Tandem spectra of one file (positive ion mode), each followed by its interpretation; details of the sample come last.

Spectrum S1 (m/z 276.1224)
Very strong (>60%): 276.1227 [C15H18NO4+ precursor] | Strong (25-60%): 212.0918 [C10H14NO4+ (C5H4 lost)] | Medium (5-25%): 114.0550 [C5H8NO2+], 235.1696 | Weak (<5%): 84.9596, 99.0440 [C5H7O2+], 200.1068 [C13H14NO+ (C2H4O3 lost)], 210.9507, 213.0956, 216.1019 [C13H14NO2+ (C2H4O2 lost)], 217.1100 [C13H15NO2+•], 258.1129 [C15H16NO3+ (H2O lost)]
What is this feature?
Level 4: C15H17NO4 | [M+H]+. RT = 31 s

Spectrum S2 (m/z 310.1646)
Very strong (>60%): 292.1540 [C16H22NO4+ (H2O lost)] | Strong (25-60%): 101.0234 [C4H5O3+], 129.0550 [C6H9O3+], 246.1119 [C14H16NO3+ (C2H8O2 lost)], 310.1648 [C16H24NO5+ precursor] | Medium (5-25%): 73.0289 [C3H5O2+], 89.0598 [C4H9O2+], 133.0864 [C6H13O3+], 164.1071 [C10H14NO+], 247.1175
Best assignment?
Composition C16H24NO5+; not identified further. Confidence 0.99. RT = 90 s

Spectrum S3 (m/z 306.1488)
Very strong (>60%): 58.0657 [C3H8N+] | Strong (25-60%): 306.1486 [C20H20NO2+ precursor] | Medium (5-25%): 84.0810 [C5H10N+], 90.9768, 217.1011 [C17H13+ (C3H7NO2 lost)]
Annotation?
Best ion formula, uncertain: C20H20NO2+. Confidence 0.57. RT = 144 s

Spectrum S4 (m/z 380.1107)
Very strong (>60%): 334.1047 [C18H17NNaO4+ (CH2O2 lost)] | Strong (25-60%): 312.1225 | Medium (5-25%): 313.1263, 335.1083
Identity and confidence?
Composition C19H19NNaO6+; not identified further. This ion alone may not settle the call. Confidence 0.95. RT = 180 s

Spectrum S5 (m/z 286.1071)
Very strong (>60%): 268.0965 [C16H14NO3+ (H2O lost)] | Strong (25-60%): 286.1069 [C16H16NO4+ precursor] | Medium (5-25%): 269.0997
Best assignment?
Composition C16H16NO4+; not identified further. Likely class: Coumarins and derivatives. Confidence 1.00. RT = 199 s

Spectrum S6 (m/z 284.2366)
Very strong (>60%): 284.2368 [C20H30N+ precursor] | Strong (25-60%): 117.0699 [C9H9+], 143.0856 [C11H11+] | Medium (5-25%): 95.0857 [C7H11+], 109.1013 [C8H13+], 129.0699 [C10H9+], 157.1012 [C12H13+], 171.1170 [C13H15+], 197.1319 [C15H17+ (C5H13N lost)] | Weak (<5%): 58.0656 [C3H8N+], 67.0547 [C5H7+], 69.0702 [C5H9+], 81.0700 [C6H9+], 89.0596, 118.0733, 123.1171 [C9H15+], 131.0855 [C10H11+], 141.0701 [C11H9+], 144.0887, 158.1046, 183.1167 [C14H15+], 185.1325 [C14H17+ (C6H13N lost)]
Best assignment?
C20H30N+; most likely C20H29N as [M+H]+. No structure assigned. Confidence 0.90. RT = 202 s.
Chance of each structure for C20H29N [M+H]+: CN(C)CCC=C1c2ccccc2CCC2CCCCC12 (0.28); something else (0.72)

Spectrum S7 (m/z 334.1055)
Very strong (>60%): 149.0598 [C9H9O2+], 334.1049 [C18H17NNaO4+ precursor] | Strong (25-60%): 150.0633 | Medium (5-25%): 105.0338 [C7H5O+] | Weak (<5%): 57.0704 [C4H9+], 90.9769, 151.0641, 151.1294, 196.2005
Which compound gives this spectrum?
C18H17NNaO4+; most likely C18H17NO4 as [M+Na]+. No structure assigned. This ion alone may not settle the call. Confidence 0.90. RT = 210 s

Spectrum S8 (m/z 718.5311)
Very strong (>60%): 89.0598 [C4H9O2+] | Strong (25-60%): 133.0861 [C6H13O3+] | Medium (5-25%): 57.0705 [C4H9+], 71.0860 [C5H11+], 85.1013 [C6H13+], 87.0442 [C4H7O2+], 213.8782, 446.8403
What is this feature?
C35H76NO13+; most likely C35H72O13 as [M+NH4]+. No structure assigned. Likely class: Organooxygen compounds. Confidence 0.96. RT = 261 s.
Chance of each structure for C35H72O13 [M+NH4]+: CCCCCCCCCCCOCCOCCOCCOCCOCCOCCOCCOCCOCCOCCOCCOCCO (0.48); something else (0.52)

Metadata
Source: Homo sapiens
Instrument: Q Exactive
Sample: method: C18 reverse phase, positive ESI, Q Exactive; extract: ethanol-water (9:1)
MassIVE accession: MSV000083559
